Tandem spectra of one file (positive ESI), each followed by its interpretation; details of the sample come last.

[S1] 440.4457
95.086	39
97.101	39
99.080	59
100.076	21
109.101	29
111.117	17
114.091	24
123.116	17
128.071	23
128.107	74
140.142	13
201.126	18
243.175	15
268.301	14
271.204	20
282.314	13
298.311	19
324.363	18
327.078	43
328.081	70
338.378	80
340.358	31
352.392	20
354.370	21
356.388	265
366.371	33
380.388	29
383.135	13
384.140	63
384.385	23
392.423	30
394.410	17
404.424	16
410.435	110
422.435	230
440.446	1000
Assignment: Ion formula probably C28H58NO2+. RT = 2919 s.
Peak assignments: 440.446 C28H58NO2+ precursor; 422.435 C28H56NO+ (loss of H2O); 410.435 C27H56NO+ (loss of CH2O); 404.424 C28H54N+ (loss of 2 H2O); 392.423 C27H54N+ (loss of CH4O2); 384.385 C24H50NO2+ (loss of C4H8); 380.388 C25H50NO+ (loss of C3H8O); 366.371 C24H48NO+ (loss of C4H10O); 356.388 C23H50NO+ (loss of C5H8O); 352.392 C24H50N+ (loss of C4H8O2); 340.358 C22H46NO+ (loss of C6H12O); 338.378 C23H48N+ (loss of C5H10O2); 324.363 C22H46N+ (loss of C6H12O2); 298.311 C19H40NO+ (loss of C9H18O); 282.314 C19H40N+ (loss of C9H18O2); 268.301 C18H38N+ (loss of C10H20O2); 140.142 C9H18N+; 128.107 C7H14NO+; 123.116 C9H15+; 114.091 C6H12NO+; 111.117 C8H15+; 109.101 C8H13+; 100.076 C5H10NO+; 99.080 C6H11O+; 97.101 C7H13+; 95.086 C7H11+

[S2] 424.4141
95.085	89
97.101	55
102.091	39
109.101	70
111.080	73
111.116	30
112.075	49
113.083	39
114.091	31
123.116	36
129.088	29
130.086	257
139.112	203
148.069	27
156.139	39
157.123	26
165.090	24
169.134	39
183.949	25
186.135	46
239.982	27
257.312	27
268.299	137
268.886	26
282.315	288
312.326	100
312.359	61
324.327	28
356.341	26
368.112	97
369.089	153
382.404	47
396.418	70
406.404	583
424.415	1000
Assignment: Ion C27H54NO2+, likely [M+H]+ of C27H53NO2; structure open. RT = 2908 s.
Peak assignments: 424.415 C27H54NO2+ precursor; 406.404 C27H52NO+ (loss of H2O); 396.418 C26H54NO+ (loss of CO); 382.404 C25H52NO+ (loss of C2H2O); 324.327 C21H42NO+ (loss of C6H12O); 312.326 C20H42NO+ (loss of C7H12O); 282.315 C19H40N+ (loss of C8H14O2); 268.299 C18H38N+ (loss of C9H16O2); 157.123 C9H17O2+; 156.139 C9H18NO+; 139.112 C9H15O+; 130.086 C6H12NO2+; 123.116 C9H15+; 114.091 C6H12NO+; 112.075 C6H10NO+; 111.116 C8H15+; 111.080 C7H11O+; 109.101 C8H13+; 102.091 C5H12NO+; 97.101 C7H13+; 95.085 C7H11+

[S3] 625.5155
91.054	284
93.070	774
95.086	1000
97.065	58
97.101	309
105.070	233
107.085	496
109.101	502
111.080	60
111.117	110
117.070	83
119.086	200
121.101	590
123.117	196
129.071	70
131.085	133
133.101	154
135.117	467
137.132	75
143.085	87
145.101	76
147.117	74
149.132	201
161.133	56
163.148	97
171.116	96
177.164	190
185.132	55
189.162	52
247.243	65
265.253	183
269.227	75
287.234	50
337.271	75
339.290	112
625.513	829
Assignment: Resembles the [M+H-H2O]+ spectrum of DG 36:6 (m/z 595.4721); the precursor differs by +C2H6. (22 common, 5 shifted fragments) Ion formula C41H69O4+. The formula is firmer than the structure. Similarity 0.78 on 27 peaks. RT = 2893 s.
Peak assignments: 625.513 C41H69O4+ precursor; 189.162 C14H21+; 185.132 C14H17+; 177.164 C13H21+; 171.116 C13H15+; 163.148 C12H19+; 161.133 C12H17+; 149.132 C11H17+; 147.117 C11H15+; 145.101 C11H13+; 143.085 C11H11+; 137.132 C10H17+; 135.117 C10H15+; 133.101 C10H13+; 131.085 C10H11+; 123.117 C9H15+; 121.101 C9H13+; 119.086 C9H11+; 117.070 C9H9+; 111.117 C8H15+; 111.080 C7H11O+; 109.101 C8H13+; 107.085 C8H11+; 105.070 C8H9+; 97.101 C7H13+; 95.086 C7H11+; 93.070 C7H9+; 91.054 C7H7+

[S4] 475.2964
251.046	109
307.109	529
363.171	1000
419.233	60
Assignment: Ion C28H44O4P+, likely [M+H]+ of C28H43O4P; structure open. RT = 2931 s.
Ranked candidates for C28H43O4P [M+H]+: bis(2,4-ditert-butylphenyl) hydrogen phosphate, CC(C)(C)c1ccc(OP(=O)(O)Oc2ccc(C(C)(C)C)cc2C(C)(C)C)c(C(C)(C)C)c1, p=35%; not listed, p=65%
Peak assignments: 419.233 C24H36O4P+ (loss of C4H8); 363.171 C20H28O4P+ (loss of C8H16); 307.109 C16H20O4P+ (loss of C12H24); 251.046 C12H12O4P+

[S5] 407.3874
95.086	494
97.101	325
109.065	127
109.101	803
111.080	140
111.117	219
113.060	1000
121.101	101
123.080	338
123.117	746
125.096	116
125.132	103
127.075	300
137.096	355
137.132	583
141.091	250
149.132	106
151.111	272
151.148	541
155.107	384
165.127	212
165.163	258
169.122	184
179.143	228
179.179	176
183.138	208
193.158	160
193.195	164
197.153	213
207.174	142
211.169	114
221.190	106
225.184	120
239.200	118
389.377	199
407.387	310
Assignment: The ion is C27H51O2+. RT = 2899 s.
Peak assignments: 407.387 C27H51O2+ precursor; 389.377 C27H49O+ (loss of H2O); 239.200 C15H27O2+ (loss of C12H24); 225.184 C14H25O2+ (loss of C13H26); 221.190 C15H25O+ (loss of C12H26O); 211.169 C13H23O2+ (loss of C14H28); 207.174 C14H23O+; 197.153 C12H21O2+; 193.195 C14H25+; 193.158 C13H21O+; 183.138 C11H19O2+; 179.179 C13H23+; 179.143 C12H19O+; 169.122 C10H17O2+; 165.163 C12H21+; 165.127 C11H17O+; 155.107 C9H15O2+; 151.148 C11H19+; 151.111 C10H15O+; 149.132 C11H17+; 141.091 C8H13O2+; 137.132 C10H17+; 137.096 C9H13O+; 127.075 C7H11O2+; 125.132 C9H17+; 125.096 C8H13O+; 123.117 C9H15+; 123.080 C8H11O+; 121.101 C9H13+; 113.060 C6H9O2+; 111.117 C8H15+; 111.080 C7H11O+; 109.101 C8H13+; 109.065 C7H9O+; 97.101 C7H13+; 95.086 C7H11+

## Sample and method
Sample origin: Homo sapiens
Mass spectrometer: LTQ Orbitrap Velos
Study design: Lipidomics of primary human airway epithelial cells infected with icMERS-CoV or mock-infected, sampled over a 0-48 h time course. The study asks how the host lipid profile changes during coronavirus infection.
Run details: time: 24 h; treatment: icMERS-CoV infection; material: primary human airway epithelial cells; method: lipidomics LC-MS/MS positive mode, HSS T3 column, LTQ Orbitrap Velos
Study: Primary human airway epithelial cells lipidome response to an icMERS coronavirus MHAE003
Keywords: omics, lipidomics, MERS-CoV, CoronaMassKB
